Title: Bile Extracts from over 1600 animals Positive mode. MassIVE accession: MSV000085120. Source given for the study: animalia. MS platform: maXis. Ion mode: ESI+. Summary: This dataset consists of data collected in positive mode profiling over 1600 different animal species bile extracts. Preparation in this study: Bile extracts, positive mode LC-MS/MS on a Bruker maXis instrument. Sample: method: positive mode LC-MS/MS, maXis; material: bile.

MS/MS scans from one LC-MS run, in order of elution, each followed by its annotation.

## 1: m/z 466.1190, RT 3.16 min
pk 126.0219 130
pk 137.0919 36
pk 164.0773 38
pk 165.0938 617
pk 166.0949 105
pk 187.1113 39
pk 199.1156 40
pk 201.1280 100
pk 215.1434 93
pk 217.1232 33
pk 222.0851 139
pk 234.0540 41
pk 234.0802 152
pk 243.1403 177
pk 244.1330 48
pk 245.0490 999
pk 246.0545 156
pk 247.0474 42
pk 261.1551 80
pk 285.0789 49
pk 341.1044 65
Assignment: Likely formula C18H27NO9S2 ([M+H]+, ion C18H28NO9S2+).
Structure candidates for C18H27NO9S2 [M+H]+, most likely first: Cc1c(C)c2c(c(C)c1OS(=O)(=O)O)CCC(C)(CCC(=O)NCCS(=O)(=O)O)O2 (in silico): 0.22; other: 0.78

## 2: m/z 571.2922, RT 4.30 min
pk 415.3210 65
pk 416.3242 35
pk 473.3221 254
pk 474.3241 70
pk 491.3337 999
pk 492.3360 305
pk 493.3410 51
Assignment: Likely formula C27H48O9S ([M+Na]+, ion C27H48NaO9S+).
Structure candidates for C27H48O9S [M+Na]+, most likely first: 5beta-scymnol sulfate, CC(CCC(O)C(CO)COS(=O)(=O)O)C1CCC2C3C(O)CC4CC(O)CCC4(C)C3CC(O)C12C: 0.30; other: 0.70

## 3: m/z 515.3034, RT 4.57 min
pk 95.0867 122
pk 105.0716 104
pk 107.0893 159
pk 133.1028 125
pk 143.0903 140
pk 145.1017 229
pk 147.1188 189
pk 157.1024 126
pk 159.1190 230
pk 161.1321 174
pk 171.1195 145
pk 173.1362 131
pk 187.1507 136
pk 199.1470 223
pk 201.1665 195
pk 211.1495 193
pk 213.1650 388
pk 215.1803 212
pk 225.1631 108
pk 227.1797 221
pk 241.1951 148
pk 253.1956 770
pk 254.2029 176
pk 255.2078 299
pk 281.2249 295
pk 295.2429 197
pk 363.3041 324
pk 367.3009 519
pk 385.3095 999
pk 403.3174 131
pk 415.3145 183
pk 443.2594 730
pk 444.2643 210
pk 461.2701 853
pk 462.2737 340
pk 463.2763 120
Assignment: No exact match. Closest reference: 5beta-Bufol, CC(CCCC(C)(O)CO)C1CCC2C3C(O)CC4CC(O)CCC4(C)C3CC(O)C12C ([M+H-H2O]+ 435.3469), shifted by +79.9568 (+O3S). (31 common, 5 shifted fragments) Ion formula C27H47O7S+. The scaffold is a hypothesis.

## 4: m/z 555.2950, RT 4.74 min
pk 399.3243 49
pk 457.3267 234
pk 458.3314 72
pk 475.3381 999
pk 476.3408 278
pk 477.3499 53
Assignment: The ion is C27H48NaO8S+.

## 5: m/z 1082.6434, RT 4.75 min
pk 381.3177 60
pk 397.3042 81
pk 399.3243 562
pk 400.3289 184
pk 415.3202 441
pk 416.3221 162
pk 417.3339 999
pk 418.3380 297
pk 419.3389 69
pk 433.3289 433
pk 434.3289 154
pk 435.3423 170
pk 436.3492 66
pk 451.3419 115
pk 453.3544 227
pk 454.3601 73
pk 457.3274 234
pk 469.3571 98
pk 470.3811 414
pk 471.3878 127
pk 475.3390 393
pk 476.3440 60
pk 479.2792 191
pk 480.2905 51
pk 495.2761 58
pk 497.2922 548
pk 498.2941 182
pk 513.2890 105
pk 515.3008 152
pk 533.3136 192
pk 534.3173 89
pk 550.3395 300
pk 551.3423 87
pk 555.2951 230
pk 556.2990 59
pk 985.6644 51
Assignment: The ion is C54H100NO16S2+. This ion alone may not settle the call.

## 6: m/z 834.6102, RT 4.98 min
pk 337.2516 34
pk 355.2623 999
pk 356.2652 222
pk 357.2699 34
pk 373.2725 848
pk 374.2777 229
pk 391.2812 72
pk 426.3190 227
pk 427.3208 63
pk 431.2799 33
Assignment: The ion is C48H84NO10+.

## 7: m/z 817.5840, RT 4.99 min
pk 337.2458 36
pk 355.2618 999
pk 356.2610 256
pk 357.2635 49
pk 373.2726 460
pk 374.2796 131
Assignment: The ion is C48H81O10+.
Structure candidates for C24H40O5 [2M+H]+, most likely first: cholic acid, CC(CCC(=O)O)C1CCC2C3C(O)CC4CC(O)CCC4(C)C3CC(O)C12C: 0.30; other: 0.70

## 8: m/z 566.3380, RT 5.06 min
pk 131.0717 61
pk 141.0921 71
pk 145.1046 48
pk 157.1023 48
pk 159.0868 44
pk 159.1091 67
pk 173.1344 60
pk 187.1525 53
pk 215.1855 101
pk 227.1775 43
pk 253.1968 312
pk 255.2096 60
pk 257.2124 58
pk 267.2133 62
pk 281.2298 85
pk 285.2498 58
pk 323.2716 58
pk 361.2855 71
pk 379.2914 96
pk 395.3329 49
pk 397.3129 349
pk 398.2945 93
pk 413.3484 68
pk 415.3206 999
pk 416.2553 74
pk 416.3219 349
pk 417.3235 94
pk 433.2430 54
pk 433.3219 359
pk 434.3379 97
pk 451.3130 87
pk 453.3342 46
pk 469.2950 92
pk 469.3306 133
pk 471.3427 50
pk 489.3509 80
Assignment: The ion is C27H52NO9S+. Class: Steroids and steroid derivatives.

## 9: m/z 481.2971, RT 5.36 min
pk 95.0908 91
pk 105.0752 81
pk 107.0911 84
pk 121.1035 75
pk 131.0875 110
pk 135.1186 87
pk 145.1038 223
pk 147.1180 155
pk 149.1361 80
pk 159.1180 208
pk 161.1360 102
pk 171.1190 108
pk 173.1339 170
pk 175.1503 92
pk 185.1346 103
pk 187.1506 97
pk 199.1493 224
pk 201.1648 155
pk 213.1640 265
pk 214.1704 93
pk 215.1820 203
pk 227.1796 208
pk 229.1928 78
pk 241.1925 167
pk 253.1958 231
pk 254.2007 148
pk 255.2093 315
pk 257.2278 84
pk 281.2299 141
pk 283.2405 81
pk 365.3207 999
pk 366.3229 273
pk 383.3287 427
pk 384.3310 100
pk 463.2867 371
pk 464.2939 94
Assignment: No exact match. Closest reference: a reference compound, CC(CCCC(C)(O)COS(=O)(=O)O)C1CCC2C3C(O)CC4CC(O)CCC4(C)C3CC(O)C12C ([M+H-2H2O]+ 497.2931), shifted by -15.9949 (-O). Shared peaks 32, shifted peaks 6. Ion formula C27H45O5S+. The scaffold is a hypothesis.

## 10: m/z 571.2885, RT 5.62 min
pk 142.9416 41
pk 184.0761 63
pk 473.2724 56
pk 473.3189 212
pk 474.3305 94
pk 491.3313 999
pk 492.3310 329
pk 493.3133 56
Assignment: Likely formula C27H48O9S ([M+Na]+, ion C27H48NaO9S+).
Structure candidates for C27H48O9S [M+Na]+, most likely first: 5beta-scymnol sulfate, CC(CCC(O)C(CO)COS(=O)(=O)O)C1CCC2C3C(O)CC4CC(O)CCC4(C)C3CC(O)C12C: 0.30; other: 0.70

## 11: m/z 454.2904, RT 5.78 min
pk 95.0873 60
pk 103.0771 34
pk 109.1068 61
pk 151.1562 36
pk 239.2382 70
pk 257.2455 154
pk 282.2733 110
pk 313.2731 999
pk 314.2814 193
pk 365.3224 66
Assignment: Fragments are those of a lysophosphatidylethanolamine. Mass fits LPE 16:0, C21H44NO7P, as [M+H]+.

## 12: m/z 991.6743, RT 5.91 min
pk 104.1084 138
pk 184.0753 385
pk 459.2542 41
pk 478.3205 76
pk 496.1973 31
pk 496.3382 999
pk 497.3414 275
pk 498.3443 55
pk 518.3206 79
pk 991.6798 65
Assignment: The ion is C48H101N2O14P2+.
